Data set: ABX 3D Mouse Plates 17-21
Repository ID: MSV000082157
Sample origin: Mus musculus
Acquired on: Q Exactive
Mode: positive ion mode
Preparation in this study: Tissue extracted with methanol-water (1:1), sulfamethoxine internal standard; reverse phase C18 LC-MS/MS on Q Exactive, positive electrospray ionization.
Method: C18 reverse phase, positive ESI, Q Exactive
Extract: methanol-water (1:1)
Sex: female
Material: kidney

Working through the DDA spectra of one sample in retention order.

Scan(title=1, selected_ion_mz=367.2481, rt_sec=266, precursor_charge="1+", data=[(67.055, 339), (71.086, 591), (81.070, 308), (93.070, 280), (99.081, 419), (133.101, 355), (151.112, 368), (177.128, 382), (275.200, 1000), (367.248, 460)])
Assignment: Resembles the [M+H-H2O]+ spectrum of FA 18:2;O3 (m/z 311.2217); the precursor differs by +C3H4O. That gives C21H35O5+. The scaffold is a hypothesis.
Peak formulas, by exact mass: 67.055 C5H7+; 81.070 C6H9+; 93.070 C7H9+; 133.101 C10H13+; 151.112 C10H15O+; 177.128 C12H17O+; 275.200 C18H27O2+; 367.248 precursor

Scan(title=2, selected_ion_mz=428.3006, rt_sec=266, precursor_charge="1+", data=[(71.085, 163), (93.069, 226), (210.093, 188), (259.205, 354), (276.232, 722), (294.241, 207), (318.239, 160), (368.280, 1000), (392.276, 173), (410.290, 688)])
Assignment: Composition C23H42NO6+; not identified further. (p = 0.99).
Peak formulas, by exact mass: 71.085 C5H11+; 93.069 C7H9+; 276.232 C18H30NO+; 368.280 C21H38NO4+; 410.290 C23H40NO5+

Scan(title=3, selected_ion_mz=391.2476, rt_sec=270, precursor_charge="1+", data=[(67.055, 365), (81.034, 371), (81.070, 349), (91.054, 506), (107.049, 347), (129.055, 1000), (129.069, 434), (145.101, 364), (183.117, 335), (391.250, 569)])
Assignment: Composition C23H35O5+; not identified further. Likely class: Fatty Acyls. (p = 0.92).
Ranked candidates: 2-glyceryl-15-deoxy-Delta(12,14)-prostaglandin J2, CCCCCC=CC=C1C(=O)C=CC1CC=CCCCC(=O)OC(CO)CO as [M+H]+ (0.11); CCCCCC(O)C=CC1C(=O)C=CC1CC=CCCCC(=O)OC(CO)CO as [M+H-H2O]+ (0.04); none of these (0.85)
Peak formulas, by exact mass: 67.055 C5H7+; 81.034 C5H5O+; 81.070 C6H9+; 91.054 C7H7+; 107.049 C7H7O+; 129.055 C6H9O3+; 129.069 C10H9+; 145.101 C11H13+; 183.117 C14H15+; 391.250 precursor

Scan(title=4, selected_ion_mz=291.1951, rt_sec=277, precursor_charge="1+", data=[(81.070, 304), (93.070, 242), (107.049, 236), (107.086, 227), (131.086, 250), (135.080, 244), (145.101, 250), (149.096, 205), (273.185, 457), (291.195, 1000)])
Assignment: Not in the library, but it fragments like FA 18:4;O offset by -2.0157 = -H2. Formula C18H26O3, [M+H]+. Suggests two fewer hydrogens (one more ring or double bond). The link is tentative.
Peak formulas, by exact mass: 81.070 C6H9+; 93.070 C7H9+; 107.049 C7H7O+; 107.086 C8H11+; 131.086 C10H11+; 135.080 C9H11O+; 145.101 C11H13+; 149.096 C10H13O+; 273.185 C18H25O2+; 291.195 precursor

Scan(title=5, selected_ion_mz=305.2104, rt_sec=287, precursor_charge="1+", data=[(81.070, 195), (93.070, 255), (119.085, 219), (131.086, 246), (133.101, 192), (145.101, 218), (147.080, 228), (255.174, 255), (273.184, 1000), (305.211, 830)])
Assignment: Composition C19H29O3+; not identified further. (p = 1.00).
Peak formulas, by exact mass: 81.070 C6H9+; 93.070 C7H9+; 119.085 C9H11+; 131.086 C10H11+; 133.101 C10H13+; 145.101 C11H13+; 147.080 C10H11O+; 255.174 C18H23O+; 273.184 C18H25O2+; 305.211 precursor

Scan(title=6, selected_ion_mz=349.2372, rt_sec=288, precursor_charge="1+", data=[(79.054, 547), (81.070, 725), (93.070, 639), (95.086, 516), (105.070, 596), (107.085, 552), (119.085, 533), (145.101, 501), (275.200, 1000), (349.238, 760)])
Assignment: Composition C21H33O4+; not identified further. (p = 1.00).
Peak formulas, by exact mass: 79.054 C6H7+; 81.070 C6H9+; 93.070 C7H9+; 95.086 C7H11+; 105.070 C8H9+; 107.085 C8H11+; 119.085 C9H11+; 145.101 C11H13+; 275.200 C18H27O2+; 349.238 precursor

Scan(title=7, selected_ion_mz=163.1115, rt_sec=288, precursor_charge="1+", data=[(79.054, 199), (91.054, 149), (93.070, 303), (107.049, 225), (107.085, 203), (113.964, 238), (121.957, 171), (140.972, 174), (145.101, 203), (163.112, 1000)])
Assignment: Composition C11H15O+; not identified further. (p = 1.00).
Peak formulas, by exact mass: 79.054 C6H7+; 91.054 C7H7+; 93.070 C7H9+; 107.049 C7H7O+; 107.085 C8H11+; 145.101 C11H13+; 163.112 precursor

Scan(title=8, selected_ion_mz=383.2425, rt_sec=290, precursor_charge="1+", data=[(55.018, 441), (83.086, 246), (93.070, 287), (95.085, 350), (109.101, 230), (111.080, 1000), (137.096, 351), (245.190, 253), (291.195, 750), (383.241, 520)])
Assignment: Composition C21H35O6+; not identified further. (p = 0.95).
Peak formulas, by exact mass: 55.018 C3H3O+; 83.086 C6H11+; 93.070 C7H9+; 95.085 C7H11+; 109.101 C8H13+; 111.080 C7H11O+; 137.096 C9H13O+; 245.190 C17H25O+; 291.195 C18H27O3+; 383.241 precursor

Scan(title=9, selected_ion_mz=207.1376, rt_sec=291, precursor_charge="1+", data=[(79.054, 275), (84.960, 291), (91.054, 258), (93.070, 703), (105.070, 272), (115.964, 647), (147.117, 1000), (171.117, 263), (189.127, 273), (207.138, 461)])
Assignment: Composition C13H19O2+; not identified further. (p = 1.00).
Peak formulas, by exact mass: 79.054 C6H7+; 91.054 C7H7+; 93.070 C7H9+; 105.070 C8H9+; 147.117 C11H15+; 171.117 C13H15+; 189.127 C13H17O+; 207.138 precursor

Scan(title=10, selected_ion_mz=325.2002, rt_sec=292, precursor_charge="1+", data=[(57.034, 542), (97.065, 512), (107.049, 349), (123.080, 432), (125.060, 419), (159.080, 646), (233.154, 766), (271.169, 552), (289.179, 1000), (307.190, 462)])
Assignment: Composition C18H29O5+; not identified further. This ion alone may not settle the call. (p = 0.97).
Peak formulas, by exact mass: 57.034 C3H5O+; 97.065 C6H9O+; 107.049 C7H7O+; 123.080 C8H11O+; 125.060 C7H9O2+; 159.080 C11H11O+; 233.154 C15H21O2+; 271.169 C18H23O2+; 289.179 C18H25O3+; 307.190 C18H27O4+

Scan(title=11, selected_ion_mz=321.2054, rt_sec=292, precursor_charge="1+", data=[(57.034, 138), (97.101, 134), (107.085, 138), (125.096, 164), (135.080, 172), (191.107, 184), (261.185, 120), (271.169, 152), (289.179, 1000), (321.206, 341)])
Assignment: C19H29O4+; most likely C19H28O4 as [M+H]+. No structure assigned. (p = 0.88).
Ranked candidates for C19H28O4 [M+H]+: CCC1=C(C=CC(=O)CCCCCCCC(=O)OC)CCC1=O (0.39); CCC(=O)C=CC1=C(CCCCCCCC(=O)OC)C(=O)CC1 (0.04); CCC=CC=C1C(=O)C=CC1(O)CCCCCCCC(=O)OC (0.04); none of these (0.53)
Peak formulas, by exact mass: 57.034 C3H5O+; 97.101 C7H13+; 107.085 C8H11+; 125.096 C8H13O+; 135.080 C9H11O+; 191.107 C12H15O2+; 261.185 C17H25O2+; 271.169 C18H23O2+; 289.179 C18H25O3+; 321.206 precursor

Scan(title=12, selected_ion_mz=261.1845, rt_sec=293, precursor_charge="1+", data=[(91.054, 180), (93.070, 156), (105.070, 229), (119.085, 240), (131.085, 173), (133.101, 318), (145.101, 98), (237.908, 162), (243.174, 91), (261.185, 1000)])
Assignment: Composition C17H25O2+; not identified further. (p = 0.98).
Peak formulas, by exact mass: 91.054 C7H7+; 93.070 C7H9+; 105.070 C8H9+; 119.085 C9H11+; 131.085 C10H11+; 133.101 C10H13+; 145.101 C11H13+; 243.174 C17H23O+; 261.185 precursor

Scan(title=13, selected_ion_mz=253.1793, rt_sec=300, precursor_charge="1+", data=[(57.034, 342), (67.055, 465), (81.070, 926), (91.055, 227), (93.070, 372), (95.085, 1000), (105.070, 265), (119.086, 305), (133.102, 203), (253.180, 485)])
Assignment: Composition C15H25O3+; not identified further. (p = 1.00).
Peak formulas, by exact mass: 57.034 C3H5O+; 67.055 C5H7+; 81.070 C6H9+; 91.055 C7H7+; 93.070 C7H9+; 95.085 C7H11+; 105.070 C8H9+; 119.086 C9H11+; 133.102 C10H13+; 253.180 precursor

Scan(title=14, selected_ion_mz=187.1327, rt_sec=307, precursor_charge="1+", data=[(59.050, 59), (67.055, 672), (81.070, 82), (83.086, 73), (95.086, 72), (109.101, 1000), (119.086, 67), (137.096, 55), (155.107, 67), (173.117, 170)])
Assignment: C10H19O3+; most likely C10H18O3 as [M+H]+. No structure assigned. (p = 0.99).
Ranked candidates for C10H18O3 [M+H]+: Methyl 9-oxononanoate, COC(=O)CCCCCCCC=O (0.18); none of these (0.82)
Peak formulas, by exact mass: 59.050 C3H7O+; 67.055 C5H7+; 81.070 C6H9+; 83.086 C6H11+; 95.086 C7H11+; 109.101 C8H13+; 119.086 C9H11+; 137.096 C9H13O+; 155.107 C9H15O2+; 173.117 C9H17O3+

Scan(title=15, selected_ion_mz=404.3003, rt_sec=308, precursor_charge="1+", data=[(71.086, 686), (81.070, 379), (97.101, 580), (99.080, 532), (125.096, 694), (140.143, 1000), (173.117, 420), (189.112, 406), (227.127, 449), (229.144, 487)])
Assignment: Tentative composition C21H42NO6+. (p = 0.75).
Peak formulas, by exact mass: 71.086 C5H11+; 81.070 C6H9+; 97.101 C7H13+; 99.080 C6H11O+; 125.096 C8H13O+; 140.143 C9H18N+; 173.117 C9H17O3+; 189.112 C9H17O4+; 229.144 C12H21O4+

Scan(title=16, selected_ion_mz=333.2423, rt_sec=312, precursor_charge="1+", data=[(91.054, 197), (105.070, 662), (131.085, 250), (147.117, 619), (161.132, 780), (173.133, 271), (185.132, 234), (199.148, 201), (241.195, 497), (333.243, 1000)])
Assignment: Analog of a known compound (CC1=CC(=O)C(=O)C(C)CC(CO)C(C)CC2C=C(C)C2CC1); mass difference +14.0157, +CH2. Likely C21H32O3, observed as [M+H]+. Treat the relationship as a lead only.
Peak formulas, by exact mass: 91.054 C7H7+; 105.070 C8H9+; 131.085 C10H11+; 147.117 C11H15+; 161.132 C12H17+; 173.133 C13H17+; 185.132 C14H17+; 199.148 C15H19+; 241.195 C18H25+; 333.243 precursor

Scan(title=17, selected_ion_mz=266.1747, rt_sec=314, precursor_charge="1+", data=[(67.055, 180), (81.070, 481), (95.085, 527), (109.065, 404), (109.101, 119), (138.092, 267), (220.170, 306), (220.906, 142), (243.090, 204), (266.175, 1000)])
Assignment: Composition C15H24NO3+; not identified further. (p = 0.99).
Peak formulas, by exact mass: 67.055 C5H7+; 81.070 C6H9+; 95.085 C7H11+; 109.065 C7H9O+; 109.101 C8H13+; 138.092 C8H12NO+; 220.170 C14H22NO+; 266.175 precursor

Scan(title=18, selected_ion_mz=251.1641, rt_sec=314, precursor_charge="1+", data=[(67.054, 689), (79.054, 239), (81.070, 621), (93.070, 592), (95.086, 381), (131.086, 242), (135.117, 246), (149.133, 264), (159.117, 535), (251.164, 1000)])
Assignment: Composition C15H23O3+; not identified further. (p = 1.00).
Peak formulas, by exact mass: 67.054 C5H7+; 79.054 C6H7+; 81.070 C6H9+; 93.070 C7H9+; 95.086 C7H11+; 131.086 C10H11+; 135.117 C10H15+; 149.133 C11H17+; 159.117 C12H15+; 251.164 precursor

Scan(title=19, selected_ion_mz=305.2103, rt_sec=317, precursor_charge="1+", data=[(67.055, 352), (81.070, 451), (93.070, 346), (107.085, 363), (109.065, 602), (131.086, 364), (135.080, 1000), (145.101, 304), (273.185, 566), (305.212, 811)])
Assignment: Composition C19H29O3+; not identified further. (p = 0.99).
Peak formulas, by exact mass: 67.055 C5H7+; 81.070 C6H9+; 93.070 C7H9+; 107.085 C8H11+; 109.065 C7H9O+; 131.086 C10H11+; 135.080 C9H11O+; 145.101 C11H13+; 273.185 C18H25O2+; 305.212 precursor

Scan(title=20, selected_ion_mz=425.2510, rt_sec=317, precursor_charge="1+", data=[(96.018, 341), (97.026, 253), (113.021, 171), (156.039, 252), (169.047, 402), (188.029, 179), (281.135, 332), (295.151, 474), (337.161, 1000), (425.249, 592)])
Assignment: C21H38NaO7+; most likely C21H38O7 as [M+Na]+. No structure assigned. (p = 0.94).
Peak formulas, by exact mass: 97.026 C3H6NaO2+; 113.021 C3H6NaO3+; 169.047 C6H10NaO4+; 281.135 C13H22NaO5+; 295.151 C14H24NaO5+; 337.161 C16H26NaO6+; 425.249 precursor

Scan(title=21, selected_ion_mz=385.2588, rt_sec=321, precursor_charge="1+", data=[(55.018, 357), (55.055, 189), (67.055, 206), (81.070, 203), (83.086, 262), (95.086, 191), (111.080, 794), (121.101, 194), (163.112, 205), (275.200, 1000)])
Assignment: C21H37O6+; most likely C21H36O6 as [M+H]+. No structure assigned. (p = 0.77).
Peak formulas, by exact mass: 55.018 C3H3O+; 55.055 C4H7+; 67.055 C5H7+; 81.070 C6H9+; 83.086 C6H11+; 95.086 C7H11+; 111.080 C7H11O+; 121.101 C9H13+; 163.112 C11H15O+; 275.200 C18H27O2+

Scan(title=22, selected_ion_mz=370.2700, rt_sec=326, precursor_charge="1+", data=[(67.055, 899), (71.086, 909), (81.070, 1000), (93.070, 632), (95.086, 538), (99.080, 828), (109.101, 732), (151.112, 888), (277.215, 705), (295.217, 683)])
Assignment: Ion C19H36N3O4+; neutral C19H35N3O4, RDBE 4; structure open.
Peak formulas, by exact mass: 67.055 C5H7+; 71.086 C5H11+; 81.070 C6H9+; 93.070 C7H9+; 95.086 C7H11+; 99.080 C6H11O+; 109.101 C8H13+; 151.112 C10H15O+; 277.215 C16H27N3O+•

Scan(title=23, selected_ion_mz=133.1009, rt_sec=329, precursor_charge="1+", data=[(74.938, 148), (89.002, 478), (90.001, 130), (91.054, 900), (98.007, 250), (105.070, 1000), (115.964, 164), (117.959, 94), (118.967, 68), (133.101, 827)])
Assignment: Composition C10H13+; not identified further. (p = 1.00).
Peak formulas, by exact mass: 91.054 C7H7+; 105.070 C8H9+; 133.101 precursor

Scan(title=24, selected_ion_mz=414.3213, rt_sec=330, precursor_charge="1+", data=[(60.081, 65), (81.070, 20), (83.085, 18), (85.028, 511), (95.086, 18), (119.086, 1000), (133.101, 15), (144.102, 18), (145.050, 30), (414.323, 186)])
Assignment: acylcarnitine; CAR 16:1;O; C23H43NO5; [M+H]+.
Peak formulas, by exact mass: 60.081 C3H10N+; 85.028 C4H5O2+; 119.086 C9H11+; 414.323 precursor

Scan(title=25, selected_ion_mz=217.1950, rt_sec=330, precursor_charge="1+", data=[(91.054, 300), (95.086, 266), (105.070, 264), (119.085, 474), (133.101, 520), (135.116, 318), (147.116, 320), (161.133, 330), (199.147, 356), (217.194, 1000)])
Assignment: Composition C16H25+; not identified further. (p = 1.00).
Peak formulas, by exact mass: 91.054 C7H7+; 95.086 C7H11+; 105.070 C8H9+; 119.085 C9H11+; 133.101 C10H13+; 135.116 C10H15+; 147.116 C11H15+; 161.133 C12H17+; 217.194 precursor

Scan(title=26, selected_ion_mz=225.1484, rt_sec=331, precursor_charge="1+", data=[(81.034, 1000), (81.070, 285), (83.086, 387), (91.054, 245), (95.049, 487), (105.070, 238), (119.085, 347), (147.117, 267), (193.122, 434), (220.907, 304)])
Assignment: C13H21O3+; most likely C13H20O3 as [M+H]+. No structure assigned. (p = 0.98).
Ranked candidates for C13H20O3 [M+H]+: methyl 8-(furan-2-yl)octanoate, COC(=O)CCCCCCCc1ccco1 (0.28); 1-(furan-2-yl)-6-methoxy-6-methylheptan-3-one, COC(C)(C)CCC(=O)CCc1ccco1 (0.04); none of these (0.68)
Peak formulas, by exact mass: 81.034 C5H5O+; 81.070 C6H9+; 83.086 C6H11+; 91.054 C7H7+; 95.049 C6H7O+; 105.070 C8H9+; 119.085 C9H11+; 147.117 C11H15+; 193.122 C12H17O2+

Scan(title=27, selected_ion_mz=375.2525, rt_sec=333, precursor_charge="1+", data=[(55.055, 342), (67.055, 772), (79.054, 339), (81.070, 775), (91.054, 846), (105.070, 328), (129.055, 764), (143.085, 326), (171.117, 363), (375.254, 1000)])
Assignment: Composition C23H35O4+; not identified further. (p = 1.00).
Peak formulas, by exact mass: 55.055 C4H7+; 67.055 C5H7+; 79.054 C6H7+; 81.070 C6H9+; 91.054 C7H7+; 105.070 C8H9+; 129.055 C6H9O3+; 143.085 C11H11+; 171.117 C13H15+; 375.254 precursor

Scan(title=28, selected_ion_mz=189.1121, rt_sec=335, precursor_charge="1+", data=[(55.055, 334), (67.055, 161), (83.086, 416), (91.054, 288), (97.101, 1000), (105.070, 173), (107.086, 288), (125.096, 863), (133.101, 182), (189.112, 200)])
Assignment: C9H17O4+; most likely C9H16O4 as [M+H]+. No structure assigned. Likely class: Fatty Acyls. (p = 0.94).
Ranked candidates for C9H16O4 [M+H]+: Azelaic acid, O=C(O)CCCCCCCC(=O)O (0.49); 3-ethylheptanedioic acid, CCC(CCCC(=O)O)CC(=O)O (0.03); 3,4-dimethylheptanedioic acid, CC(CCC(=O)O)C(C)CC(=O)O (0.03); none of these (0.45)
Peak formulas, by exact mass: 55.055 C4H7+; 67.055 C5H7+; 83.086 C6H11+; 91.054 C7H7+; 97.101 C7H13+; 105.070 C8H9+; 107.086 C8H11+; 125.096 C8H13O+; 189.112 precursor

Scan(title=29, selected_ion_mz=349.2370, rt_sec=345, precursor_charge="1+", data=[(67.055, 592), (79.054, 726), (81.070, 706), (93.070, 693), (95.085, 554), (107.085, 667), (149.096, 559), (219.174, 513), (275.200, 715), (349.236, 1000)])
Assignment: Composition C21H33O4+; not identified further. (p = 1.00).
Peak formulas, by exact mass: 67.055 C5H7+; 79.054 C6H7+; 81.070 C6H9+; 93.070 C7H9+; 95.085 C7H11+; 107.085 C8H11+; 149.096 C10H13O+; 219.174 C15H23O+; 275.200 C18H27O2+; 349.236 precursor

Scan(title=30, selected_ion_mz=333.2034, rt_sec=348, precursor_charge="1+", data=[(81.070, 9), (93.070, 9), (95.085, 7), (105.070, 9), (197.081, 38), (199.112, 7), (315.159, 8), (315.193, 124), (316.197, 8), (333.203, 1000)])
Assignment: C18H30NaO4+; most likely C18H30O4 as [M+Na]+. No structure assigned. (p = 0.96).
Peak formulas, by exact mass: 81.070 C6H9+; 93.070 C7H9+; 95.085 C7H11+; 105.070 C8H9+; 197.081 C10H13O4+; 315.193 C18H28NaO3+; 333.203 precursor

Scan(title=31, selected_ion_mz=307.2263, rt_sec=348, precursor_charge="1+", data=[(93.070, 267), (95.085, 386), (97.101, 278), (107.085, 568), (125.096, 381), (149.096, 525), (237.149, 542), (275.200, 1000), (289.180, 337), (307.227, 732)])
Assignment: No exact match. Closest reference: FA 18:3;O2 ([M+H-H2O]+ 293.2111), shifted by +14.0157 (+CH2). Ion formula C19H31O3+. Treat the relationship as a lead only.
Peak formulas, by exact mass: 93.070 C7H9+; 95.085 C7H11+; 97.101 C7H13+; 107.085 C8H11+; 125.096 C8H13O+; 149.096 C10H13O+; 237.149 C14H21O3+; 275.200 C18H27O2+; 307.227 precursor

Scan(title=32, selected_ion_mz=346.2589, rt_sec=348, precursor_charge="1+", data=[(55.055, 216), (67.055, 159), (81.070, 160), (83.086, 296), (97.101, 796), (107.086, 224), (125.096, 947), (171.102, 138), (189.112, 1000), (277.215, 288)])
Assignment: Composition C18H36NO5+; not identified further. (p = 0.91).
Peak formulas, by exact mass: 55.055 C4H7+; 67.055 C5H7+; 81.070 C6H9+; 83.086 C6H11+; 97.101 C7H13+; 107.086 C8H11+; 125.096 C8H13O+; 171.102 C9H15O3+; 189.112 C9H17O4+

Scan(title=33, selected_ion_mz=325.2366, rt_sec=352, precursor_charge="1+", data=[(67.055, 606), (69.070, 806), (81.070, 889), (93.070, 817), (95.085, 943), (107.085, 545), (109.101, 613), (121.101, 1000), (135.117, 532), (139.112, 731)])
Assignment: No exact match. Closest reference: MG 16:1 ([M+H-H2O]+ 311.2581), shifted by +13.9793 (+O -H2). Ion formula C19H33O4+. The formula is firmer than the structure.
Peak formulas, by exact mass: 67.055 C5H7+; 69.070 C5H9+; 81.070 C6H9+; 93.070 C7H9+; 95.085 C7H11+; 107.085 C8H11+; 109.101 C8H13+; 121.101 C9H13+; 135.117 C10H15+; 139.112 C9H15O+

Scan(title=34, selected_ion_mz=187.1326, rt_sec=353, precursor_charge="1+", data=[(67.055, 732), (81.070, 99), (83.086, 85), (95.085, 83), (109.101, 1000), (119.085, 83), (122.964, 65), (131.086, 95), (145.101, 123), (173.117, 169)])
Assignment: C10H19O3+; most likely C10H18O3 as [M+H]+. No structure assigned. (p = 0.98).
Ranked candidates for C10H18O3 [M+H]+: Methyl 9-oxononanoate, COC(=O)CCCCCCCC=O (0.17); none of these (0.83)
Peak formulas, by exact mass: 67.055 C5H7+; 81.070 C6H9+; 83.086 C6H11+; 95.085 C7H11+; 109.101 C8H13+; 119.085 C9H11+; 173.117 C9H17O3+

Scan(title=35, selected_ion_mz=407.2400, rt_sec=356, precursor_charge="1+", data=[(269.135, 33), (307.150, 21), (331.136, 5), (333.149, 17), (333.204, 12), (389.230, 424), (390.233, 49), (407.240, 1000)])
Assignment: C21H36NaO6+; most likely C21H36O6 as [M+Na]+. No structure assigned. (p = 0.98).
Peak formulas, by exact mass: 269.135 C12H22NaO5+; 389.230 C21H34NaO5+; 407.240 precursor

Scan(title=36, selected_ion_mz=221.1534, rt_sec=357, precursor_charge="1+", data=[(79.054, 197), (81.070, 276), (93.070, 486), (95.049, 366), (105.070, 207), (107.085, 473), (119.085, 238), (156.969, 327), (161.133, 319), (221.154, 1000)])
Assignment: Composition C14H21O2+; not identified further. (p = 1.00).
Peak formulas, by exact mass: 79.054 C6H7+; 81.070 C6H9+; 93.070 C7H9+; 95.049 C6H7O+; 105.070 C8H9+; 107.085 C8H11+; 119.085 C9H11+; 161.133 C12H17+; 221.154 precursor

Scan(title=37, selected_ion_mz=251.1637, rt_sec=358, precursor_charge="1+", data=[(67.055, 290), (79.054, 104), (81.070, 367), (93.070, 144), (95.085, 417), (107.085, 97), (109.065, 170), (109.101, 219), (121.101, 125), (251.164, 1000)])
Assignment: Composition C15H23O3+; not identified further. Possibly formed in the source. (p = 0.99).
Peak formulas, by exact mass: 67.055 C5H7+; 79.054 C6H7+; 81.070 C6H9+; 93.070 C7H9+; 95.085 C7H11+; 107.085 C8H11+; 109.065 C7H9O+; 109.101 C8H13+; 121.101 C9H13+; 251.164 precursor

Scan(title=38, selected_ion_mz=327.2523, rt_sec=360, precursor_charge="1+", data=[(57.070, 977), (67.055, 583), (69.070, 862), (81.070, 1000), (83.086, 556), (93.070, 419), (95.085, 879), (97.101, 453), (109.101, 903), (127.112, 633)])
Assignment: Tentative: Neodihydroprotolichesterinic acid (C19H34O4, [M+H]+), CC1C(=O)OC(CCCCCCCCCC(C)(C)C)C1C(=O)O, or a close isomer. The spectrum does not separate it from Nephromopsic acid (CCCCCCCCCCCCCC1OC(=O)C(C)C1C(=O)O).
Peak formulas, by exact mass: 57.070 C4H9+; 67.055 C5H7+; 69.070 C5H9+; 81.070 C6H9+; 83.086 C6H11+; 93.070 C7H9+; 95.085 C7H11+; 97.101 C7H13+; 109.101 C8H13+
